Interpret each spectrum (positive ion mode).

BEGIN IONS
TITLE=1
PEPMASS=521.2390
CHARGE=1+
107.048 76 C7H7O+
136.075 148 C8H10NO+
154.072 44 C4H12NO5+
155.079 80 C7H11N2O2+
233.128 57 C13H17N2O2+
261.122 999 C14H17N2O3+
262.126 172
264.132 30
END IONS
Ion formula C28H33N4O6+; adduct and structure open. Likely class: Carboxylic acids and derivatives. RT = 87 s

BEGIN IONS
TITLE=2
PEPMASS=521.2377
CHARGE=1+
107.048 57 C7H7O+
136.075 103 C8H10NO+
154.072 22
155.079 52 C7H11N2O2+
233.129 32
261.122 999 C14H17N2O3+
262.127 155
END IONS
Ion formula C28H33N4O6+; adduct and structure open. RT = 88 s

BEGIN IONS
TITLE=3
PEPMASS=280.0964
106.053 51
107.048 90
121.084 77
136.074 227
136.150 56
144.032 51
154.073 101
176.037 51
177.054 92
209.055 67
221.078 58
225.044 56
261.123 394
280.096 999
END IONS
Unknown. RT = 98 s

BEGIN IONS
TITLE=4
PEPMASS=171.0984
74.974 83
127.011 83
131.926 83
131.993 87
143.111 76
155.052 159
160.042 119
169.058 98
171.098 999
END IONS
No confident match or formula. RT = 111 s

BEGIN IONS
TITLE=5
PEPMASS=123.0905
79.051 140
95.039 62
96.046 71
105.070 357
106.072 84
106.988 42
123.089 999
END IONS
Unknown. RT = 111 s

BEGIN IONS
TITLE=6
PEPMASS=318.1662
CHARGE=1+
84.081 347 C5H10N+
129.102 999 C6H13N2O+ loss of C7H11NO5
130.050 207 C5H8NO3+ loss of C8H16N2O3
130.067 301
136.076 792 C8H10NO+ loss of C5H14N2O5
147.113 336 C6H15N2O2+ loss of C7H9NO4
199.118 390
227.099 373
244.129 436
244.164 419 C11H22N3O3+ loss of C2H2O3
245.129 210
255.104 178
286.166 976
300.170 330
END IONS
Ion formula C13H24N3O6+; adduct and structure open. May be an in-source fragment. RT = 116 s

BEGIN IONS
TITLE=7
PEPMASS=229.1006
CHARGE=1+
84.080 76 C5H10N+ loss of C5H7NO2S
86.095 62 C5H12N+ loss of C5H5NO2S
101.107 28
104.053 37
116.070 83 C5H10NO2+ loss of C5H7NS
125.071 230 C6H9N2O+ loss of C4H8OS
129.102 83 C6H13N2O+ loss of C4H4OS
153.066 20
153.102 69 C8H13N2O+ loss of C2H4OS
157.134 21
163.939 22
181.097 999 C9H13N2O2+ loss of CH4S
182.101 67
229.101 417 C10H17N2O2S+ precursor
END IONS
Likely formula C10H16N2O2S ([M+H]+, ion C10H17N2O2S+). Likely class: Carboxylic acids and derivatives. RT = 119 s.
Ranked candidates for C10H16N2O2S [M+H]+: 0.47 cyclo(methionylpropyl), CSCCC1NC(=O)C2CCCN2C1=O; 0.53 none of these

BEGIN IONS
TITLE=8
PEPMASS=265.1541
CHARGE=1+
86.096 73 C5H12N+ loss of C9H9NO3
107.048 115 C7H7O+ loss of C7H14N2O2
110.080 92
120.079 879 C8H10N+ loss of C6H11NO3
121.079 57
136.073 63
146.064 61
166.085 999 C9H12NO2+ loss of C5H9NO
167.093 101
171.105 80
173.119 61
250.124 69
263.111 61
265.154 367 C14H21N2O3+ precursor
END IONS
Likely formula C14H20N2O3 ([M+H]+, ion C14H21N2O3+). Likely class: Carboxylic acids and derivatives. RT = 120 s.
Ranked candidates for C14H20N2O3 [M+H]+: 0.30 Valylphenylalanine, CC(C)C(N)C(=O)NC(Cc1ccccc1)C(=O)O; 0.70 none of these

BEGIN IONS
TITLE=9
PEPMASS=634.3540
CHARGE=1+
84.081 74 C5H10N+
129.102 266 C6H13N2O+
130.051 92 C5H8NO3+
130.103 57
136.073 96
147.076 134 C5H11N2O3+
227.097 52 C5H15N4O6+
244.128 999
245.131 115
256.169 84 C17H22NO+
292.168 91 C20H22NO+
343.201 54
391.232 173
634.356 953 C30H48N7O8+ precursor
END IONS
Likely formula C30H47N7O8 ([M+H]+, ion C30H48N7O8+). Likely class: Carboxylic acids and derivatives. RT = 121 s.
Ranked candidates for C30H47N7O8 [M+H]+: 0.21 CC(C)C(NC(=O)C(CCCCN)NC(=O)C(N)Cc1ccc(O)cc1)C(=O)N1CCCC1C(=O)NC(CCC(N)=O)C(=O)O (in silico); 0.04 CC(C)C(NC(=O)C(Cc1ccc(O)cc1)NC(=O)C(N)CCCCN)C(=O)N1CCCC1C(=O)NC(CCC(N)=O)C(=O)O (in silico); 0.75 none of these

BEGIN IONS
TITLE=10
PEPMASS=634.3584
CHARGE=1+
84.080 53 C5H10N+
129.101 264 C6H13N2O+
130.050 51 C5H8NO3+
136.075 93 C8H10NO+
147.076 150 C5H11N2O3+
181.093 35
244.129 999
244.170 44 C16H22NO+
245.131 129
256.164 82 C12H22N3O3+
292.166 73
343.200 51 C20H27N2O3+
391.240 147
634.357 824 C30H48N7O8+ precursor
END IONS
Likely formula C30H47N7O8 ([M+H]+, ion C30H48N7O8+). Likely class: Carboxylic acids and derivatives. RT = 122 s.
Ranked candidates for C30H47N7O8 [M+H]+: 0.21 CC(C)C(NC(=O)C(CCCCN)NC(=O)C(N)Cc1ccc(O)cc1)C(=O)N1CCCC1C(=O)NC(CCC(N)=O)C(=O)O (in silico); 0.04 CC(C)C(NC(=O)C(Cc1ccc(O)cc1)NC(=O)C(N)CCCCN)C(=O)N1CCCC1C(=O)NC(CCC(N)=O)C(=O)O (in silico); 0.75 none of these

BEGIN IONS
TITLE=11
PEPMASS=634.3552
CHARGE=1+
84.080 78 C5H10N+
129.101 259 C6H13N2O+
136.074 63 C8H10NO+
147.076 216 C5H11N2O3+
210.162 63
244.128 999
245.129 90
256.164 98 C12H22N3O3+
292.164 46 C15H22N3O3+
343.198 109
391.234 150
392.167 46
392.238 40
634.355 822 C30H48N7O8+ precursor
END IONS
Likely formula C30H47N7O8 ([M+H]+, ion C30H48N7O8+). Likely class: Carboxylic acids and derivatives. RT = 122 s.
Ranked candidates for C30H47N7O8 [M+H]+: 0.21 CC(C)C(NC(=O)C(CCCCN)NC(=O)C(N)Cc1ccc(O)cc1)C(=O)N1CCCC1C(=O)NC(CCC(N)=O)C(=O)O (in silico); 0.04 CC(C)C(NC(=O)C(Cc1ccc(O)cc1)NC(=O)C(N)CCCCN)C(=O)N1CCCC1C(=O)NC(CCC(N)=O)C(=O)O (in silico); 0.75 none of these

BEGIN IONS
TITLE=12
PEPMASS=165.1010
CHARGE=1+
79.037 30
79.053 31 C6H7+ loss of C3H6N2O
84.961 38
103.056 23
108.066 32
121.074 66 C7H9N2+ loss of C2H4O
122.083 283
123.091 120 C7H11N2+ loss of C2H2O
125.987 27
146.058 32
156.942 35
158.023 43
159.123 19
165.102 999 C9H13N2O+ precursor
END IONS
Likely formula C9H12N2O ([M+H]+, ion C9H13N2O+). RT = 124 s

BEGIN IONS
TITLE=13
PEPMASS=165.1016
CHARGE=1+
79.053 21 C6H7+ loss of C3H6N2O
82.065 27 C5H8N+ loss of C4H5NO
84.958 50
105.077 24
106.063 28
120.078 24
121.077 76 C7H9N2+ loss of C2H4O
122.082 282
123.090 257 C7H11N2+ loss of C2H2O
124.091 19
125.984 28
143.992 20
161.993 19
165.100 999 C9H13N2O+ precursor
END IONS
Likely formula C9H12N2O ([M+H]+, ion C9H13N2O+). RT = 125 s

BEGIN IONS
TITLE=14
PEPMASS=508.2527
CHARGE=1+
84.044 32 C4H6NO+
86.096 118 C5H12N+
93.045 30 C5H5N2+
110.071 658 C5H8N3+
111.072 35
156.077 39 C6H10N3O2+
227.114 154 C9H15N4O3+
228.117 27
391.208 85 C18H27N6O4+ loss of C4H7NO3
419.204 153
420.207 27
437.206 26
490.239 32 C22H32N7O6+ loss of H2O
508.252 999 C22H34N7O7+ precursor
END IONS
Likely formula C22H33N7O7 ([M+H]+, ion C22H34N7O7+). RT = 129 s.
Ranked candidates for C22H33N7O7 [M+H]+: 0.21 CCC(C)C(NC(=O)CNC(=O)C1CCC(=O)N1)C(=O)NC(Cc1cnc[nH]1)C(=O)NC(C)C(=O)O (in silico); 0.79 none of these

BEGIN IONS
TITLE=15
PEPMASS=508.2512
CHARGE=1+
83.060 34 C4H7N2+
86.096 91 C5H12N+
93.044 17
110.071 602 C5H8N3+
111.072 43
209.103 27
227.113 204
228.114 20
391.210 99
419.203 136 C19H27N6O5+ loss of C3H7NO2
420.208 29
437.218 20
490.240 23
508.252 999 C22H34N7O7+ precursor
END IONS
Likely formula C22H33N7O7 ([M+H]+, ion C22H34N7O7+). Likely class: Polypeptides. RT = 129 s.
Ranked candidates for C22H33N7O7 [M+H]+: 0.21 CCC(C)C(NC(=O)CNC(=O)C1CCC(=O)N1)C(=O)NC(Cc1cnc[nH]1)C(=O)NC(C)C(=O)O (in silico); 0.79 none of these

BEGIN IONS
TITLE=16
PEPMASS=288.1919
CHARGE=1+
84.044 42 C4H6NO+
86.096 999 C5H12N+
87.097 34
118.086 96 C5H12NO2+ loss of C8H14N2O2
120.083 38
129.103 58 C6H13N2O+ loss of C7H13NO3
130.064 121 C9H8N+ loss of C4H18N2O4
143.118 55 C7H15N2O+ loss of C6H11NO3
171.114 138 C8H15N2O2+ loss of C5H11NO2
175.108 182 C7H15N2O3+ loss of C6H11NO
245.131 23
288.194 40
END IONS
Likely formula C13H25N3O4 ([M+H]+, ion C13H26N3O4+). RT = 132 s.
Ranked candidates for C13H25N3O4 [M+H]+: 0.10 Gly-Val-Leu, CC(C)CC(NC(=O)C(NC(=O)CN)C(C)C)C(=O)O; 0.08 Gly-Leu-Val, CC(C)CC(NC(=O)CN)C(=O)NC(C(=O)O)C(C)C; 0.07 Leu-Gly-Val, CC(C)CC(N)C(=O)NCC(=O)NC(C(=O)O)C(C)C; 0.06 Gly-Ile-Val, CCC(C)C(NC(=O)CN)C(=O)NC(C(=O)O)C(C)C; 0.05 Gly-Val-Ile, CCC(C)C(NC(=O)C(NC(=O)CN)C(C)C)C(=O)O; 0.64 none of these

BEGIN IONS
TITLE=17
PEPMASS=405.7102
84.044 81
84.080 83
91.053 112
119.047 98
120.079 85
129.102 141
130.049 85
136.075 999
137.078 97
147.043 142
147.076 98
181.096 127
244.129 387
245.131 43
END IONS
No annotation. RT = 137 s

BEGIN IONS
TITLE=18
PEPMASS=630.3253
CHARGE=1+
84.081 49 C5H10N+
120.080 79 C8H10N+
129.101 195 C6H13N2O+
130.049 85 C5H8NO3+
147.076 185 C5H11N2O3+
222.123 35 C11H16N3O2+
227.105 53
240.134 75 C11H18N3O3+
244.128 577
245.131 71
369.192 55
387.203 40
391.197 74
630.325 999 C30H44N7O8+ precursor
END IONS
Likely formula C30H43N7O8 ([M+H]+, ion C30H44N7O8+). RT = 143 s.
Ranked candidates for C30H43N7O8 [M+H]+: 0.23 NCCCCC(NC(=O)C1CCC(=O)N1)C(=O)NC(Cc1ccccc1)C(=O)N1CCCC1C(=O)NC(CCC(N)=O)C(=O)O (in silico); 0.77 none of these

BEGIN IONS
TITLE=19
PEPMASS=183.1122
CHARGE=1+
86.096 85 C5H12N+ loss of C4H3NO2
87.056 21
96.081 38
98.094 34
99.055 47 C4H7N2O+ loss of C5H8O
100.116 36
112.060 62
127.123 273 C7H15N2+ loss of C2O2
138.093 23
155.117 999 C8H15N2O+ loss of CO
156.122 77
165.100 22
183.113 262 C9H15N2O2+ precursor
END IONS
Ion formula C9H15N2O2+; adduct and structure open. RT = 143 s

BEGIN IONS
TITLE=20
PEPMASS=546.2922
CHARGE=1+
86.096 62 C5H12N+
116.070 77 C5H10NO2+
136.075 477 C8H10NO+
183.149 228 C10H19N2O+
189.123 70 C8H17N2O3+
211.143 192 C11H19N2O2+
215.137 62
233.128 120 C13H17N2O2+
235.143 110 C13H19N2O2+
261.124 224
263.139 74
286.175 999 C13H24N3O4+
287.179 136
376.185 209
END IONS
Likely formula C27H39N5O7 ([M+H]+, ion C27H40N5O7+). RT = 148 s

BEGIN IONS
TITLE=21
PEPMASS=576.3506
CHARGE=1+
110.070 444 C5H8N3+
116.070 154 C5H10NO2+
138.065 78 C6H8N3O+
178.134 430 C10H16N3+
183.149 340 C10H19N2O+
211.144 374 C11H19N2O2+
223.154 472
229.155 75 C11H21N2O3+
251.150 575
252.152 95
326.207 651
327.211 92
461.286 219
576.350 999 C28H46N7O6+ precursor
END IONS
Likely formula C28H45N7O6 ([M+H]+, ion C28H46N7O6+). RT = 149 s.
Ranked candidates for C28H45N7O6 [M+H]+: 0.13 CC(C)CC(NC(=O)C1CCCN1C(=O)C(CC(C)C)NC(=O)C(N)Cc1cnc[nH]1)C(=O)N1CCCC1C(=O)O; 0.04 CCC(C)C(NC(=O)C1CCCN1C(=O)C(NC(=O)C(N)Cc1cnc[nH]1)C(C)CC)C(=O)N1CCCC1C(=O)O (in silico); 0.03 CCC(C)C(NC(=O)C(N)Cc1cnc[nH]1)C(=O)N1CCCC1C(=O)NC(CC(C)C)C(=O)N1CCCC1C(=O)O (in silico); 0.80 none of these

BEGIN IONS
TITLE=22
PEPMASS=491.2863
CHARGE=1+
136.075 210 C8H10NO+
229.154 999 C11H21N2O3+
230.157 151
235.144 143 C13H19N2O2+
245.128 65 C14H17N2O2+
263.138 57 C14H19N2O3+
END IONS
Ion formula C25H39N4O6+; adduct and structure open. RT = 153 s

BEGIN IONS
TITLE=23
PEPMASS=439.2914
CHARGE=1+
86.096 379 C5H12N+
98.060 43 C5H8NO+
116.070 199 C5H10NO2+
183.148 519 C10H19N2O+
184.149 49
211.144 999 C11H19N2O2+
212.146 94
229.154 376 C11H21N2O3+
230.158 44
324.228 546 C17H30N3O3+ loss of C5H9NO2
325.232 96
326.207 294
327.210 60
439.292 594 C22H39N4O5+ precursor
END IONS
Likely formula C22H38N4O5 ([M+H]+, ion C22H39N4O5+). RT = 157 s.
Ranked candidates for C22H38N4O5 [M+H]+: 0.07 CC(C)CC(N)C(=O)N1CCCC1C(=O)NC(CC(C)C)C(=O)N1CCCC1C(=O)O (in silico); 0.04 CCC(C)C(N)C(=O)N1CCCC1C(=O)NC(CC(C)C)C(=O)N1CCCC1C(=O)O (in silico); 0.03 CCC(C)C(NC(=O)C1CCCN1C(=O)C(N)CC(C)C)C(=O)N1CCCC1C(=O)O (in silico); 0.86 none of these

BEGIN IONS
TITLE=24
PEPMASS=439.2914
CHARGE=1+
86.096 380 C5H12N+
98.059 45 C5H8NO+
116.070 240 C5H10NO2+
126.055 58 C6H8NO2+
183.148 484 C10H19N2O+
184.151 68
211.143 999 C11H19N2O2+
212.147 118
213.158 56 C11H21N2O2+
229.153 392 C11H21N2O3+
324.227 539 C17H30N3O3+ loss of C5H9NO2
325.231 85
326.207 312
439.292 636 C22H39N4O5+ precursor
END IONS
Likely formula C22H38N4O5 ([M+H]+, ion C22H39N4O5+). RT = 158 s.
Ranked candidates for C22H38N4O5 [M+H]+: 0.07 CC(C)CC(N)C(=O)N1CCCC1C(=O)NC(CC(C)C)C(=O)N1CCCC1C(=O)O (in silico); 0.04 CCC(C)C(N)C(=O)N1CCCC1C(=O)NC(CC(C)C)C(=O)N1CCCC1C(=O)O (in silico); 0.03 CCC(C)C(NC(=O)C1CCCN1C(=O)C(N)CC(C)C)C(=O)N1CCCC1C(=O)O (in silico); 0.86 none of these

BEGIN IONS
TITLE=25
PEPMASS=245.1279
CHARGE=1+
86.096 42 C5H12N+ loss of C9H5NO2
91.058 18
98.059 106 C5H8NO+ loss of C9H9NO
103.054 25
120.058 22
120.080 730 C8H10N+ loss of C6H7NO2
121.085 36
125.073 23
137.070 35 C7H9N2O+ loss of C7H8O
154.073 340
155.077 46
172.113 46
217.130 91
245.128 999 C14H17N2O2+ precursor
END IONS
Ion formula C14H17N2O2+; adduct and structure open. RT = 159 s

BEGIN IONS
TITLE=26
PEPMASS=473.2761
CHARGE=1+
120.080 61 C8H10N+
217.133 160 C13H17N2O+
229.154 999 C11H21N2O3+
230.157 114
245.128 118 C14H17N2O2+
376.223 58 C20H30N3O4+ loss of C5H7NO
473.275 56 C25H37N4O5+ precursor
END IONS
Likely formula C25H36N4O5 ([M+H]+, ion C25H37N4O5+). RT = 161 s.
Ranked candidates for C25H36N4O5 [M+H]+: 0.19 CCC(C)C(NC(=O)C1CCCN1C(=O)C(Cc1ccccc1)NC(=O)C1CCCN1)C(=O)O (in silico); 0.03 CC(C)CC(NC(=O)C1CCCN1C(=O)C(Cc1ccccc1)NC(=O)C1CCCN1)C(=O)O (in silico); 0.78 none of these

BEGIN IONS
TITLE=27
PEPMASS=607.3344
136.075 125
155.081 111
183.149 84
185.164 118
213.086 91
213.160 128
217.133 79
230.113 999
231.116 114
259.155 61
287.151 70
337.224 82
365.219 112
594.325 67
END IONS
Unassigned. RT = 168 s

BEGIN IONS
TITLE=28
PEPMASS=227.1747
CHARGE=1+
86.096 656 C5H12N+ loss of C7H11NO2
87.095 57
98.096 54 C6H12N+ loss of C6H11NO2
100.075 38 C5H10NO+ loss of C7H13NO
114.091 119 C6H12NO+ loss of C6H11NO
125.063 34
137.134 41
154.158 264 C10H20N+ loss of C2H3NO2
155.156 47
179.150 35
182.117 42 C10H16NO2+ loss of C2H7N
182.150 159
199.180 304 C11H23N2O+ loss of CO
227.175 999 C12H23N2O2+ precursor
END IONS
Likely formula C12H22N2O2 ([M+H]+, ion C12H23N2O2+). RT = 169 s.
Ranked candidates for C12H22N2O2 [M+H]+: 0.51 Cyclo(L-leucyl-leucyl), CC(C)CC1NC(=O)C(CC(C)C)NC1=O; 0.04 Cyclo-(Leu-Ile), CCC(C)C1N=C(O)C(CC(C)C)N=C1O; 0.45 none of these

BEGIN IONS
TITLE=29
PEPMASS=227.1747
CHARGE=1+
84.043 23
86.096 663 C5H12N+ loss of C7H11NO2
87.096 32
95.082 63
98.093 24
114.073 24
114.092 116 C6H12NO+ loss of C6H11NO
154.158 144 C10H20N+ loss of C2H3NO2
159.072 36
182.150 252
182.184 48
199.179 138 C11H23N2O+ loss of CO
211.121 30
227.174 999 C12H23N2O2+ precursor
END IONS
Likely formula C12H22N2O2 ([M+H]+, ion C12H23N2O2+). RT = 170 s.
Ranked candidates for C12H22N2O2 [M+H]+: 0.51 Cyclo(L-leucyl-leucyl), CC(C)CC1NC(=O)C(CC(C)C)NC1=O; 0.04 Cyclo-(Leu-Ile), CCC(C)C1N=C(O)C(CC(C)C)N=C1O; 0.45 none of these

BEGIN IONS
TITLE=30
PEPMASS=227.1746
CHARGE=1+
86.096 564 C5H12N+ loss of C7H11NO2
114.091 166 C6H12NO+ loss of C6H11NO
115.076 67 C6H11O2+ loss of C6H12N2
130.084 53 C6H12NO2+ loss of C6H11N
154.158 82 C10H20N+ loss of C2H3NO2
155.165 34
167.151 79
182.152 118 C11H20NO+ loss of CH3NO
183.155 65
199.183 74
211.097 50
227.175 999 C12H23N2O2+ precursor
END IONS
Likely formula C12H22N2O2 ([M+H]+, ion C12H23N2O2+). Likely class: Carboxylic acids and derivatives. RT = 172 s.
Ranked candidates for C12H22N2O2 [M+H]+: 0.51 Cyclo(L-leucyl-leucyl), CC(C)CC1NC(=O)C(CC(C)C)NC1=O; 0.04 Cyclo-(Leu-Ile), CCC(C)C1N=C(O)C(CC(C)C)N=C1O; 0.45 none of these

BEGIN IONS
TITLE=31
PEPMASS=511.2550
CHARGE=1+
130.065 399 C9H8N+
131.066 53
158.055 25
227.117 784 C14H15N2O+
228.122 90
229.124 28
229.154 177 C11H21N2O3+
255.112 999 C15H15N2O2+
256.116 142
283.107 443 C16H15N2O3+
284.110 70
380.163 61 C26H22NO2+ loss of CH13N3O4
END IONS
Likely formula C27H34N4O6 ([M+H]+, ion C27H35N4O6+). RT = 181 s

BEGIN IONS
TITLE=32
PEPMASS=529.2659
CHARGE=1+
130.064 368 C9H8N+
131.067 48
158.059 32
227.117 677 C14H15N2O+
228.122 85
229.154 185 C11H21N2O3+
230.159 27
255.113 999 C15H15N2O2+
256.116 107
283.107 577 C16H15N2O3+
284.110 85
380.163 110 C26H22NO2+ loss of CH15N3O5
END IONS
Ion formula C27H37N4O7+; adduct and structure open. Another ion of the same compound would help confirm this. RT = 182 s

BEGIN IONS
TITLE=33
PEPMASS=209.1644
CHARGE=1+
98.059 53 C5H8NO+ loss of C7H13N
111.079 43 C7H11O+ loss of C5H10N2
123.092 70 C7H11N2+ loss of C5H10O
134.066 38
134.083 109
148.072 43
153.102 367 C8H13N2O+ loss of C4H8
154.100 60
165.014 35
166.146 44
179.157 35
191.152 256 C12H19N2+ loss of H2O
194.133 40
209.166 999 C12H21N2O+ precursor
END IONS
Likely formula C12H20N2O ([M+H]+, ion C12H21N2O+). RT = 185 s.
Ranked candidates for C12H20N2O [M+H]+: 0.10 [4-[butyl(methyl)amino]-6-methyl-3-pyridinyl]methanol, CCCCN(C)c1cc(C)ncc1CO; 0.09 Cc1cc(N(C)CC(C)C)c(CO)cn1; 0.81 none of these

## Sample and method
Source given for the study: Escherichia coli
Instrument: maXis 4G
Preparation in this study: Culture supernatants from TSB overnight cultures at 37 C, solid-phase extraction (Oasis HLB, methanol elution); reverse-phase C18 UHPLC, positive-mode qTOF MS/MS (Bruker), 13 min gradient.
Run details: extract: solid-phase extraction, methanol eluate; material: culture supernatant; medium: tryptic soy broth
Dataset: AMG Bloom Attack
Tags: bacteria, cultures, bloom
Repository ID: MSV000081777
